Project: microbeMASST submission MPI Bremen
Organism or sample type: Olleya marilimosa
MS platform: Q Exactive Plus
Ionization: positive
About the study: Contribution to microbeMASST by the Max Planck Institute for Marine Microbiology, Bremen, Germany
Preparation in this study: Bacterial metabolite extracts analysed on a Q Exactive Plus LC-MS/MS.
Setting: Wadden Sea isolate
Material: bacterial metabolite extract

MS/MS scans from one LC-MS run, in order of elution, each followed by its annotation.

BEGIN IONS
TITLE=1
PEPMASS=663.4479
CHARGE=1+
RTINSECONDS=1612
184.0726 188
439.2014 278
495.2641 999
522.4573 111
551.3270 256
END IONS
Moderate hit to Tris(2,4-di-tert-butylphenyl)phosphate, CC(C)(C)c1ccc(OP(=O)(Oc2ccc(C(C)(C)C)cc2C(C)(C)C)Oc2ccc(C(C)(C)C)cc2C(C)(C)C)c(C(C)(C)C)c1; C42H63O4P as [M+H]+. The formula is firmer than the structure. (Organic acids and derivatives > Organic phosphoric acids and derivatives).
Peaks:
- 551.3270 = C34H48O4P+
- 495.2641 = C30H40O4P+
- 439.2014 = C26H32O4P+

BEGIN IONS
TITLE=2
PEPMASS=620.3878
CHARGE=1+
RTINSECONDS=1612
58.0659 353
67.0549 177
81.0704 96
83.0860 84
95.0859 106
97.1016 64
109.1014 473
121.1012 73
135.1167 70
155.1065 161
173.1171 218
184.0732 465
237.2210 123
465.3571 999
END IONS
Likely formula C31H58NO9P ([M+H]+, ion C31H59NO9P+). Class: Glycerophospholipids. Estimated probability 0.96.
Peaks:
- 465.3571 = C28H49O5+
- 237.2210 = C16H29O+
- 184.0732 = C5H15NO4P+
- 173.1171 = C9H17O3+
- 155.1065 = C9H15O2+
- 135.1167 = C10H15+
- 121.1012 = C9H13+
- 109.1014 = C8H13+
- 97.1016 = C7H13+
- 95.0859 = C7H11+
- 83.0860 = C6H11+
- 81.0704 = C6H9+
- 67.0549 = C5H7+
- 58.0659 = C3H8N+
Possible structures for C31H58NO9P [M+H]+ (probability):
- 0.18 CCCCCCC=CCCCCCCCC(=O)OCC(COP(=O)(O)OCCNC)OC(=O)CCCCCCCC=O (in silico)
- 0.82 not listed

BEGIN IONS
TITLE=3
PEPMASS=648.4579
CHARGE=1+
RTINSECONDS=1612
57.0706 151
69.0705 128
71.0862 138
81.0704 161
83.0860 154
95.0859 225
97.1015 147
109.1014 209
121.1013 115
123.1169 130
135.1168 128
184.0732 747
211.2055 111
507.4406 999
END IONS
The ion is C34H67NO8P+. Class: Glycerophospholipids. Estimated probability 1.00.
Peaks:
- 507.4406 = C32H59O4+
- 211.2055 = C14H27O+
- 184.0732 = C5H15NO4P+
- 135.1168 = C10H15+
- 123.1169 = C9H15+
- 121.1013 = C9H13+
- 109.1014 = C8H13+
- 97.1015 = C7H13+
- 95.0859 = C7H11+
- 83.0860 = C6H11+
- 81.0704 = C6H9+
- 71.0862 = C5H11+
- 69.0705 = C5H9+
- 57.0706 = C4H9+

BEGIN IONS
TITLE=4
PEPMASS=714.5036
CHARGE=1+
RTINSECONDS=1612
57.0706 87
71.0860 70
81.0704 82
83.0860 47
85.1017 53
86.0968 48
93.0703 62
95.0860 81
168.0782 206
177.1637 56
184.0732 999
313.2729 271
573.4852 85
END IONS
The ion is C39H73NO8P+. Class: Glycerophospholipids. Estimated probability 0.99.
Peaks:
- 573.4852 = C37H65O4+
- 313.2729 = C19H37O3+
- 184.0732 = C5H15NO4P+
- 177.1637 = C13H21+
- 168.0782 = C5H15NO3P+
- 95.0860 = C7H11+
- 93.0703 = C7H9+
- 86.0968 = C5H12N+
- 85.1017 = C6H13+
- 83.0860 = C6H11+
- 81.0704 = C6H9+
- 71.0860 = C5H11+
- 57.0706 = C4H9+

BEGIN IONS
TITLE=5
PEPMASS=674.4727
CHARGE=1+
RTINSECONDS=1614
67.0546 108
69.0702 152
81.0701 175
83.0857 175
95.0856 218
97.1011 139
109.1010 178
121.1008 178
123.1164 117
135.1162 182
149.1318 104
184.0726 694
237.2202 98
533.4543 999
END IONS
The ion is C36H69NO8P+. Class: Glycerophospholipids. Estimated probability 0.98.
Peaks:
- 533.4543 = C34H61O4+
- 237.2202 = C16H29O+
- 184.0726 = C5H15NO4P+
- 149.1318 = C11H17+
- 135.1162 = C10H15+
- 123.1164 = C9H15+
- 121.1008 = C9H13+
- 109.1010 = C8H13+
- 97.1011 = C7H13+
- 95.0856 = C7H11+
- 83.0857 = C6H11+
- 81.0701 = C6H9+
- 69.0702 = C5H9+
- 67.0546 = C5H7+
